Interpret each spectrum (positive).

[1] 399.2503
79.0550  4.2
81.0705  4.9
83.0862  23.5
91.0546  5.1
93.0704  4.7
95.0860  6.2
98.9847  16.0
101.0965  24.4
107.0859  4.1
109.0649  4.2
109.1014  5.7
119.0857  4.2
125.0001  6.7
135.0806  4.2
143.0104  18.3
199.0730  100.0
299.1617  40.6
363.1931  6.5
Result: Level 3: C18H39O7P | [M+H]+ | Tri(butoxyethyl)phosphate or isomer | CCCCOCCOP(=O)(OCCOCCCC)OCCOCCCC. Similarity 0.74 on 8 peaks. RT = 633 s.
Assigned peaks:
299.1617 = C12H28O6P+ (loss of C6H12O)
199.0730 = C6H16O5P+
143.0104 = C2H8O5P+
125.0001 = C2H6O4P+
101.0965 = C6H13O+
98.9847 = H4O4P+
83.0862 = C6H11+

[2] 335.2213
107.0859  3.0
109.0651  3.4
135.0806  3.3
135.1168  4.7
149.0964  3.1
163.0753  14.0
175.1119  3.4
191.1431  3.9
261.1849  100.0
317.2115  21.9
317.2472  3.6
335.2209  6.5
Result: Ion formula C20H31O4+; adduct and structure open. Confidence 1.00. RT = 633 s.
Assigned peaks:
335.2209 = C20H31O4+ (precursor)
317.2115 = C20H29O3+ (loss of H2O)
261.1849 = C17H25O2+ (loss of C3H6O2)
163.0753 = C10H11O2+ (loss of C10H20O2)
135.1168 = C10H15+

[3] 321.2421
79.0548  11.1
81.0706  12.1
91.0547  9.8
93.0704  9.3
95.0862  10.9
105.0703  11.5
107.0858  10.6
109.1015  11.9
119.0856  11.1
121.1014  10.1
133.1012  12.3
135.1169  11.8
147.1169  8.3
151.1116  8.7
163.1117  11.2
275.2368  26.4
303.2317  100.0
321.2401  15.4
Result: C20H33O3+; most likely C20H32O3 as [M+H]+. No structure assigned. Confidence 0.88. RT = 634 s.
Assigned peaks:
321.2401 = C20H33O3+ (precursor)
303.2317 = C20H31O2+ (loss of H2O)
275.2368 = C19H31O+ (loss of CH2O2)
163.1117 = C11H15O+ (loss of C9H18O2)
151.1116 = C10H15O+ (loss of C10H18O2)
147.1169 = C11H15+ (loss of C9H18O3)
135.1169 = C10H15+ (loss of C10H18O3)
133.1012 = C10H13+ (loss of C10H20O3)
121.1014 = C9H13+
119.0856 = C9H11+
109.1015 = C8H13+
107.0858 = C8H11+
105.0703 = C8H9+
95.0862 = C7H11+
93.0704 = C7H9+
91.0547 = C7H7+
81.0706 = C6H9+
79.0548 = C6H7+
Ranked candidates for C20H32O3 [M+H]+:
12,15-Epoxy-13,14-dimethyloctadeca-12,14,16-trienoic acid, CC=Cc1oc(CCCCCCCCCCC(=O)O)c(C)c1C, p=0.34
6-Oxocativic acid, CC1=CC(=O)C2C(C)(C)CCCC2(C)C1CCC(C)CC(=O)O, p=0.06
not listed, p=0.60

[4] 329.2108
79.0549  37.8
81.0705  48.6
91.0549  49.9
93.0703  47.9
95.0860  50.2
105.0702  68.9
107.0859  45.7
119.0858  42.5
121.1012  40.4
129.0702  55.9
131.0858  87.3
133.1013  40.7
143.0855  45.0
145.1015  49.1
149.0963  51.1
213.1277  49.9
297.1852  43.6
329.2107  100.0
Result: Ion formula C21H29O3+; adduct and structure open. Confidence 1.00. RT = 635 s.
Assigned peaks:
329.2107 = C21H29O3+ (precursor)
297.1852 = C20H25O2+ (loss of CH4O)
213.1277 = C15H17O+ (loss of C6H12O2)
149.0963 = C10H13O+ (loss of C11H16O2)
145.1015 = C11H13+ (loss of C10H16O3)
143.0855 = C11H11+ (loss of C10H18O3)
133.1013 = C10H13+ (loss of C11H16O3)
131.0858 = C10H11+ (loss of C11H18O3)
129.0702 = C10H9+
121.1012 = C9H13+
119.0858 = C9H11+
107.0859 = C8H11+
105.0702 = C8H9+
95.0860 = C7H11+
93.0703 = C7H9+
91.0549 = C7H7+
81.0705 = C6H9+
79.0549 = C6H7+

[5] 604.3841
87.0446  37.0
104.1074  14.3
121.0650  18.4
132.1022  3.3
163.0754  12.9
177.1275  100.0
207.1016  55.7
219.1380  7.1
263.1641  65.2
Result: Cc1cc(CCC(=O)OCCOCCOCCOC(=O)CCc2cc(C)c(O)c(C(C)(C)C)c2)cc(C(C)(C)C)c1O or a close isomer (C34H50O8, [M+NH4]+). Confidence 0.92. RT = 635 s.
Assigned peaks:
263.1641 = C16H23O3+
219.1380 = C14H19O2+
207.1016 = C12H15O3+
177.1275 = C12H17O+
163.0754 = C10H11O2+
121.0650 = C8H9O+
87.0446 = C4H7O2+
Ranked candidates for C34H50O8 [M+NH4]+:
Cc1cc(CCC(=O)OCCOCCOCCOC(=O)CCc2cc(C)c(O)c(C(C)(C)C)c2)cc(C(C)(C)C)c1O, p=0.44
not listed, p=0.56

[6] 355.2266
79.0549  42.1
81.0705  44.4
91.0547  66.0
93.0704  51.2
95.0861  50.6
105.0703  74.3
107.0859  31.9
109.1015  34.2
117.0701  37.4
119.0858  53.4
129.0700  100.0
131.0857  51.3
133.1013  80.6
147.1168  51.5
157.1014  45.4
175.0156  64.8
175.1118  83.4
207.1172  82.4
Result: Ion formula C23H31O3+; adduct and structure open. Confidence 1.00. RT = 638 s.
Assigned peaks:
207.1172 = C16H15+ (loss of C7H16O3)
175.1118 = C12H15O+ (loss of C11H16O2)
157.1014 = C12H13+ (loss of C11H18O3)
147.1168 = C11H15+
133.1013 = C10H13+
131.0857 = C10H11+
129.0700 = C10H9+
119.0858 = C9H11+
117.0701 = C9H9+
109.1015 = C8H13+
107.0859 = C8H11+
105.0703 = C8H9+
95.0861 = C7H11+
93.0704 = C7H9+
91.0547 = C7H7+
81.0705 = C6H9+
79.0549 = C6H7+

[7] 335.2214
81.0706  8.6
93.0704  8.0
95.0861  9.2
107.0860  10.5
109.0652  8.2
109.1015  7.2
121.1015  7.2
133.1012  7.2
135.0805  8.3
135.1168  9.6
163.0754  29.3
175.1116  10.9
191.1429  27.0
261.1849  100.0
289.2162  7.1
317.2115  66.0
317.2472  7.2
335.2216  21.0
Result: Ion formula C20H31O4+; adduct and structure open. Confidence 1.00. RT = 639 s.
Assigned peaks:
335.2216 = C20H31O4+ (precursor)
317.2115 = C20H29O3+ (loss of H2O)
289.2162 = C19H29O2+ (loss of CH2O2)
261.1849 = C17H25O2+ (loss of C3H6O2)
191.1429 = C13H19O+ (loss of C7H12O3)
175.1116 = C12H15O+ (loss of C8H16O3)
163.0754 = C10H11O2+ (loss of C10H20O2)
135.1168 = C10H15+
135.0805 = C9H11O+
133.1012 = C10H13+
121.1015 = C9H13+
109.1015 = C8H13+
109.0652 = C7H9O+
107.0860 = C8H11+
95.0861 = C7H11+
93.0704 = C7H9+
81.0706 = C6H9+

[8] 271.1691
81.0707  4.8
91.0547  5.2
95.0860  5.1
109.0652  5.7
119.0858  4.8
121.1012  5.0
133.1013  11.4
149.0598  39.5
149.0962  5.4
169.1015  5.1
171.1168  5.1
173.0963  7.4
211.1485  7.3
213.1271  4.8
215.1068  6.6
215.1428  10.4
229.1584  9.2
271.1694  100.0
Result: Ion formula C18H23O2+; adduct and structure open. Confidence 1.00. RT = 640 s.
Assigned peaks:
271.1694 = C18H23O2+ (precursor)
229.1584 = C16H21O+ (loss of C2H2O)
215.1428 = C15H19O+ (loss of C3H4O)
215.1068 = C14H15O2+ (loss of C4H8)
213.1271 = C15H17O+ (loss of C3H6O)
211.1485 = C16H19+ (loss of C2H4O2)
173.0963 = C12H13O+ (loss of C6H10O)
171.1168 = C13H15+ (loss of C5H8O2)
169.1015 = C13H13+ (loss of C5H10O2)
149.0962 = C10H13O+ (loss of C8H10O)
149.0598 = C9H9O2+ (loss of C9H14)
133.1013 = C10H13+ (loss of C8H10O2)
121.1012 = C9H13+ (loss of C9H10O2)
119.0858 = C9H11+ (loss of C9H12O2)
109.0652 = C7H9O+ (loss of C11H14O)
95.0860 = C7H11+ (loss of C11H12O2)
91.0547 = C7H7+ (loss of C11H16O2)
81.0707 = C6H9+ (loss of C12H14O2)

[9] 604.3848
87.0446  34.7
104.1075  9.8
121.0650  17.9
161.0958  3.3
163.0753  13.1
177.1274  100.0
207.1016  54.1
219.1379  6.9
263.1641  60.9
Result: Cc1cc(CCC(=O)OCCOCCOCCOC(=O)CCc2cc(C)c(O)c(C(C)(C)C)c2)cc(C(C)(C)C)c1O or a close isomer (C34H50O8, [M+NH4]+). Likely class: Benzene and substituted derivatives. Confidence 0.92. RT = 641 s.
Assigned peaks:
263.1641 = C16H23O3+
219.1379 = C14H19O2+
207.1016 = C12H15O3+
177.1274 = C12H17O+
163.0753 = C10H11O2+
121.0650 = C8H9O+
87.0446 = C4H7O2+
Ranked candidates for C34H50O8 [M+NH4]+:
Cc1cc(CCC(=O)OCCOCCOCCOC(=O)CCc2cc(C)c(O)c(C(C)(C)C)c2)cc(C(C)(C)C)c1O, p=0.44
not listed, p=0.56

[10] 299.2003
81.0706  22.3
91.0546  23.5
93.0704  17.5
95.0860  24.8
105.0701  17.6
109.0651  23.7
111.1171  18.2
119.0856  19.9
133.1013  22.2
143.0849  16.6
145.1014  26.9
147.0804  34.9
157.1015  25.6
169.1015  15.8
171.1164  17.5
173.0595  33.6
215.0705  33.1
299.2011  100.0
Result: Ion formula C20H27O2+; adduct and structure open. Confidence 1.00. RT = 646 s.
Assigned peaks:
299.2011 = C20H27O2+ (precursor)
173.0595 = C11H9O2+ (loss of C9H18)
171.1164 = C13H15+ (loss of C7H12O2)
169.1015 = C13H13+ (loss of C7H14O2)
157.1015 = C12H13+ (loss of C8H14O2)
147.0804 = C10H11O+ (loss of C10H16O)
145.1014 = C11H13+ (loss of C9H14O2)
143.0849 = C11H11+ (loss of C9H16O2)
133.1013 = C10H13+ (loss of C10H14O2)
119.0856 = C9H11+ (loss of C11H16O2)
111.1171 = C8H15+ (loss of C12H12O2)
109.0651 = C7H9O+ (loss of C13H18O)
105.0701 = C8H9+ (loss of C12H18O2)
95.0860 = C7H11+
93.0704 = C7H9+
91.0546 = C7H7+
81.0706 = C6H9+
Ranked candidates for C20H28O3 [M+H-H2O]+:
5,6-epoxyretinoate, CC(C=CC12OC1(C)CCCC2(C)C)=CC=CC(C)=CC(=O)O, p=0.10
hydroxyretinoate, CC(C=CC1=C(C)C(O)CCC1(C)C)=CC=CC(C)=CC(=O)O, p=0.07
CC(C#CC1(O)C(C)CCCC1(C)C)=CC=CC(C)=CC(=O)O, p=0.05
not listed, p=0.78

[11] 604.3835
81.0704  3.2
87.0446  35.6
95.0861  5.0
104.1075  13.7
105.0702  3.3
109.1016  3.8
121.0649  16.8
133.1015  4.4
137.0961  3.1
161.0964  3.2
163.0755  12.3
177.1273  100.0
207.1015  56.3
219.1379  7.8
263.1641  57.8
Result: Cc1cc(CCC(=O)OCCOCCOCCOC(=O)CCc2cc(C)c(O)c(C(C)(C)C)c2)cc(C(C)(C)C)c1O or a close isomer (C34H50O8, [M+NH4]+). Likely class: Benzene and substituted derivatives. Confidence 0.90. RT = 647 s.
Assigned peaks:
263.1641 = C16H23O3+
219.1379 = C14H19O2+
207.1015 = C12H15O3+
177.1273 = C12H17O+
163.0755 = C10H11O2+
133.1015 = C10H13+
121.0649 = C8H9O+
95.0861 = C7H11+
87.0446 = C4H7O2+
Ranked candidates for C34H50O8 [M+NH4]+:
Cc1cc(CCC(=O)OCCOCCOCCOC(=O)CCc2cc(C)c(O)c(C(C)(C)C)c2)cc(C(C)(C)C)c1O, p=0.43
not listed, p=0.57

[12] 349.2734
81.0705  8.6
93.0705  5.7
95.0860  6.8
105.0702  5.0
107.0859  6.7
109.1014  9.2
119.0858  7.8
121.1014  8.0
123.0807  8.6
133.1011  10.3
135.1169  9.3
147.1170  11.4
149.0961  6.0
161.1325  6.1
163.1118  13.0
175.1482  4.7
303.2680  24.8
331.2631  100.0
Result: Ion formula C22H37O3+; adduct and structure open. Confidence 1.00. RT = 653 s.
Assigned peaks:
331.2631 = C22H35O2+ (loss of H2O)
303.2680 = C21H35O+ (loss of CH2O2)
175.1482 = C13H19+ (loss of C9H18O3)
163.1118 = C11H15O+ (loss of C11H22O2)
161.1325 = C12H17+ (loss of C10H20O3)
149.0961 = C10H13O+
147.1170 = C11H15+
135.1169 = C10H15+
133.1011 = C10H13+
123.0807 = C8H11O+
121.1014 = C9H13+
119.0858 = C9H11+
109.1014 = C8H13+
107.0859 = C8H11+
105.0702 = C8H9+
95.0860 = C7H11+
93.0705 = C7H9+
81.0705 = C6H9+
Ranked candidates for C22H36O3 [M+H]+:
CC=Cc1oc(CCCCCCCCCCCCC(=O)O)c(C)c1C (in silico), p=0.06
CCCC=Cc1oc(CCCCCCCCCCC(=O)O)c(C)c1C, p=0.06
not listed, p=0.88

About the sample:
Source given for the study: environmental samples
Mass spectrometer: Q Exactive
Run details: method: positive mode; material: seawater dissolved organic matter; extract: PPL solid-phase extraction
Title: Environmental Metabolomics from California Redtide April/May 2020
